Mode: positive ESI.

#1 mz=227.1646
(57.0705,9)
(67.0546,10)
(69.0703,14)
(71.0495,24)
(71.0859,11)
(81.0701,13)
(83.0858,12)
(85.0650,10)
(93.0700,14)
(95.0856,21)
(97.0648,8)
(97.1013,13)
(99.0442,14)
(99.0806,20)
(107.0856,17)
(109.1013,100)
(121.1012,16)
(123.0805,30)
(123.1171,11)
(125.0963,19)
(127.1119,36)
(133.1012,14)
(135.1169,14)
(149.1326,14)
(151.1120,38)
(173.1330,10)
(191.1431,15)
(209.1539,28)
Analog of 7-methylidene-10-oxo-4-propan-2-ylundec-5-enoic acid (C=C(C=CC(CCC(=O)O)C(C)C)CCC(C)=O); mass difference -26.0157, -C2H2. That gives C13H22O3 ([M+H]+). The formula is firmer than the structure. RT 4.9 min.
Fragment ions: m/z 57.0705 C4H9+; m/z 67.0546 C5H7+; m/z 69.0703 C5H9+; m/z 71.0495 C4H7O+; m/z 81.0701 C6H9+; m/z 83.0858 C6H11+; m/z 85.0650 C5H9O+; m/z 93.0700 C7H9+; m/z 95.0856 C7H11+; m/z 97.0648 C6H9O+; m/z 99.0442 C5H7O2+; m/z 107.0856 C8H11+; m/z 109.1013 C8H13+; m/z 123.0805 C8H11O+; m/z 123.1171 C9H15+; m/z 127.1119 C8H15O+; m/z 133.1012 C10H13+ (C3H10O3 lost); m/z 135.1169 C10H15+ (C3H8O3 lost); m/z 149.1326 C11H17+ (C2H6O3 lost); m/z 151.1120 C10H15O+ (C3H8O2 lost); m/z 173.1330 C13H17+ (3 H2O lost); m/z 191.1431 C13H19O+ (2 H2O lost); m/z 209.1539 C13H21O2+ (H2O lost)

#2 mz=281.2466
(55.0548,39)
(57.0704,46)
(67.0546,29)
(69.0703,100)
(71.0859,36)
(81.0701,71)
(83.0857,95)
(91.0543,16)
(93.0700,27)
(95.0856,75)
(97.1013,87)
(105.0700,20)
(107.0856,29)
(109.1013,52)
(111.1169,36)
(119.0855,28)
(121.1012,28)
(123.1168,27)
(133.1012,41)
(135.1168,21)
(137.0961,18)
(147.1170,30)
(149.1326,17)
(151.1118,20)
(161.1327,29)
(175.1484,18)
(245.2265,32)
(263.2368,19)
The ion is C18H33O2+. Likely class: Fatty Acyls. Confidence 1.00. RT 5.0 min.
Fragment ions: m/z 55.0548 C4H7+; m/z 57.0704 C4H9+; m/z 67.0546 C5H7+; m/z 69.0703 C5H9+; m/z 71.0859 C5H11+; m/z 81.0701 C6H9+; m/z 83.0857 C6H11+; m/z 91.0543 C7H7+; m/z 93.0700 C7H9+; m/z 95.0856 C7H11+; m/z 97.1013 C7H13+; m/z 105.0700 C8H9+; m/z 107.0856 C8H11+; m/z 109.1013 C8H13+; m/z 111.1169 C8H15+; m/z 119.0855 C9H11+; m/z 123.1168 C9H15+; m/z 133.1012 C10H13+; m/z 135.1168 C10H15+; m/z 137.0961 C9H13O+; m/z 147.1170 C11H15+; m/z 149.1326 C11H17+; m/z 151.1118 C10H15O+; m/z 245.2265 C18H29+ (2 H2O lost); m/z 263.2368 C18H31O+ (H2O lost)

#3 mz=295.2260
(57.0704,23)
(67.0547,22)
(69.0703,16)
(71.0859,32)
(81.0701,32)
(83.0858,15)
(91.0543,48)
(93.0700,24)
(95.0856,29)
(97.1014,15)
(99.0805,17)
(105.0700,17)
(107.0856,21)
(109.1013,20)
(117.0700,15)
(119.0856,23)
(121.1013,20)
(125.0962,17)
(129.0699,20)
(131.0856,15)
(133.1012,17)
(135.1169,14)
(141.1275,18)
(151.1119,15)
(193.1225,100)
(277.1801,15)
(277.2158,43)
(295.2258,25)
Best ion formula, uncertain: C18H31O3+. Confidence 0.80. RT 5.0 min.
Fragment ions: m/z 57.0704 C4H9+; m/z 67.0547 C5H7+; m/z 69.0703 C5H9+; m/z 71.0859 C5H11+; m/z 81.0701 C6H9+; m/z 83.0858 C6H11+; m/z 91.0543 C7H7+; m/z 93.0700 C7H9+; m/z 95.0856 C7H11+; m/z 97.1014 C7H13+; m/z 99.0805 C6H11O+; m/z 105.0700 C8H9+; m/z 107.0856 C8H11+; m/z 109.1013 C8H13+; m/z 117.0700 C9H9+; m/z 119.0856 C9H11+; m/z 125.0962 C8H13O+; m/z 129.0699 C10H9+; m/z 131.0856 C10H11+; m/z 133.1012 C10H13+; m/z 135.1169 C10H15+; m/z 141.1275 C9H17O+; m/z 151.1119 C10H15O+; m/z 193.1225 C12H17O2+; m/z 277.2158 C18H29O2+ (H2O lost); m/z 295.2258 precursor

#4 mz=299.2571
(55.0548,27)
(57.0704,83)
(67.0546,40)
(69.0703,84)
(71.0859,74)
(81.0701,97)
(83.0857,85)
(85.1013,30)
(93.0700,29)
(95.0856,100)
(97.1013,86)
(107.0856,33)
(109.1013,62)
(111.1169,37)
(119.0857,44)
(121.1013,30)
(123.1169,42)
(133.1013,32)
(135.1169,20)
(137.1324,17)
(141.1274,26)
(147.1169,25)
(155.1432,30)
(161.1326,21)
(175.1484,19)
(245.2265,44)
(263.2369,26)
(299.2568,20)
The ion is C18H35O3+. Likely class: Fatty Acyls. Confidence 1.00. RT 5.0 min.
Fragment ions: m/z 55.0548 C4H7+; m/z 57.0704 C4H9+; m/z 67.0546 C5H7+; m/z 69.0703 C5H9+; m/z 71.0859 C5H11+; m/z 81.0701 C6H9+; m/z 83.0857 C6H11+; m/z 85.1013 C6H13+; m/z 93.0700 C7H9+; m/z 95.0856 C7H11+; m/z 97.1013 C7H13+; m/z 107.0856 C8H11+; m/z 109.1013 C8H13+; m/z 111.1169 C8H15+; m/z 119.0857 C9H11+; m/z 123.1169 C9H15+; m/z 133.1013 C10H13+; m/z 135.1169 C10H15+; m/z 137.1324 C10H17+; m/z 141.1274 C9H17O+; m/z 147.1169 C11H15+; m/z 155.1432 C10H19O+; m/z 161.1326 C12H17+; m/z 245.2265 C18H29+ (3 H2O lost); m/z 263.2369 C18H31O+ (2 H2O lost); m/z 299.2568 precursor

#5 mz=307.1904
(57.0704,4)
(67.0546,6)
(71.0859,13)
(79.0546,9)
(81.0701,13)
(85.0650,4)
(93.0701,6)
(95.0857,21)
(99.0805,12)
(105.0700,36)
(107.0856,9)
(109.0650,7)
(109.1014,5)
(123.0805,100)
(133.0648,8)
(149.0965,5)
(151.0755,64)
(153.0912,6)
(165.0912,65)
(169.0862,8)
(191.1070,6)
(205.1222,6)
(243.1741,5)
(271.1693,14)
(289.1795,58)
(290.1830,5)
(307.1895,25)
The ion is C18H27O4+. Confidence 1.00. RT 5.0 min.
Fragment ions: m/z 57.0704 C4H9+; m/z 67.0546 C5H7+; m/z 71.0859 C5H11+; m/z 79.0546 C6H7+; m/z 81.0701 C6H9+; m/z 85.0650 C5H9O+; m/z 93.0701 C7H9+; m/z 95.0857 C7H11+; m/z 99.0805 C6H11O+; m/z 105.0700 C8H9+; m/z 107.0856 C8H11+; m/z 109.0650 C7H9O+; m/z 109.1014 C8H13+; m/z 123.0805 C8H11O+; m/z 133.0648 C9H9O+; m/z 149.0965 C10H13O+; m/z 151.0755 C9H11O2+; m/z 153.0912 C9H13O2+; m/z 165.0912 C10H13O2+; m/z 169.0862 C9H13O3+; m/z 191.1070 C12H15O2+; m/z 205.1222 C13H17O2+; m/z 243.1741 C17H23O+ (CH2O2 + H2O lost); m/z 271.1693 C18H23O2+ (2 H2O lost); m/z 289.1795 C18H25O3+ (H2O lost); m/z 307.1895 precursor

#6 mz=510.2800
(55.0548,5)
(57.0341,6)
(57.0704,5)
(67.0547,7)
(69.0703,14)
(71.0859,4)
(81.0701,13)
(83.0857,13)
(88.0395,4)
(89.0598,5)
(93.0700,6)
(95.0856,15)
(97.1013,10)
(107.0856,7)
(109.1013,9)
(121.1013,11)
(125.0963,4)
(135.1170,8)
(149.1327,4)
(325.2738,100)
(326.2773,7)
The ion is C23H45NO9P+. Likely class: Glycerophospholipids. Confidence 0.94. RT 5.0 min.
Fragment ions: m/z 55.0548 C4H7+; m/z 57.0341 C3H5O+; m/z 57.0704 C4H9+; m/z 67.0547 C5H7+; m/z 69.0703 C5H9+; m/z 71.0859 C5H11+; m/z 81.0701 C6H9+; m/z 83.0857 C6H11+; m/z 88.0395 C3H6NO2+; m/z 89.0598 C4H9O2+; m/z 93.0700 C7H9+; m/z 95.0856 C7H11+; m/z 97.1013 C7H13+; m/z 107.0856 C8H11+; m/z 109.1013 C8H13+; m/z 125.0963 C8H13O+; m/z 135.1170 C10H15+; m/z 149.1327 C11H17+; m/z 325.2738 C20H37O3+

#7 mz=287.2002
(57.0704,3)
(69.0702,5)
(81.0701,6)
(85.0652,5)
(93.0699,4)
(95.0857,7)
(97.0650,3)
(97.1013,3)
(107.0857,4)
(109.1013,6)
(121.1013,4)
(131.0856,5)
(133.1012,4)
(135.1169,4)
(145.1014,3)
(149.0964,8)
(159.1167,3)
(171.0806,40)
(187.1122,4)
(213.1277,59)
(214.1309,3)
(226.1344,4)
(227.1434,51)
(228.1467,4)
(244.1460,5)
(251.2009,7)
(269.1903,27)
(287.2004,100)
The ion is C19H27O2+. Confidence 1.00. RT 5.0 min.
Fragment ions: m/z 57.0704 C4H9+; m/z 69.0702 C5H9+; m/z 81.0701 C6H9+; m/z 85.0652 C5H9O+; m/z 93.0699 C7H9+; m/z 95.0857 C7H11+; m/z 97.0650 C6H9O+; m/z 97.1013 C7H13+; m/z 107.0857 C8H11+; m/z 109.1013 C8H13+; m/z 131.0856 C10H11+; m/z 133.1012 C10H13+; m/z 135.1169 C10H15+; m/z 145.1014 C11H13+; m/z 149.0964 C10H13O+; m/z 159.1167 C12H15+; m/z 171.0806 C12H11O+; m/z 187.1122 C13H15O+; m/z 213.1277 C15H17O+ (C4H10O lost); m/z 227.1434 C16H19O+ (C3H8O lost); m/z 269.1903 C19H25O+ (H2O lost); m/z 287.2004 precursor

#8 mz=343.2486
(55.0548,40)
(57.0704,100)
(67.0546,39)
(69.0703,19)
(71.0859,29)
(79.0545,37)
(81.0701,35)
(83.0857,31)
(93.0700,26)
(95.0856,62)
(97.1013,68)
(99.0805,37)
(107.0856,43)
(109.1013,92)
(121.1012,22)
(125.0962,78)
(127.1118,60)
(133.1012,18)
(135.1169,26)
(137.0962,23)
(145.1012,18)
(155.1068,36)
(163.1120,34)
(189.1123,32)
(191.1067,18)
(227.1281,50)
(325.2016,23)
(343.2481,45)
The ion is C19H35O5+. Confidence 1.00. RT 5.0 min.
Fragment ions: m/z 55.0548 C4H7+; m/z 57.0704 C4H9+; m/z 67.0546 C5H7+; m/z 69.0703 C5H9+; m/z 71.0859 C5H11+; m/z 79.0545 C6H7+; m/z 81.0701 C6H9+; m/z 83.0857 C6H11+; m/z 93.0700 C7H9+; m/z 95.0856 C7H11+; m/z 97.1013 C7H13+; m/z 99.0805 C6H11O+; m/z 107.0856 C8H11+; m/z 109.1013 C8H13+; m/z 125.0962 C8H13O+; m/z 127.1118 C8H15O+; m/z 133.1012 C10H13+; m/z 135.1169 C10H15+; m/z 137.0962 C9H13O+; m/z 145.1012 C11H13+; m/z 155.1068 C9H15O2+; m/z 163.1120 C11H15O+; m/z 189.1123 C9H17O4+; m/z 227.1281 C12H19O4+; m/z 343.2481 precursor

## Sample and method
Species: Homo sapiens
MS platform: Q Exactive
Sample metadata: material: oral cavity; extract: ethanol-water (9:1); clinical group: healthy; method: C18 positive ESI, Q Exactive
Title: Amerindians UrbanizationGradient
MassIVE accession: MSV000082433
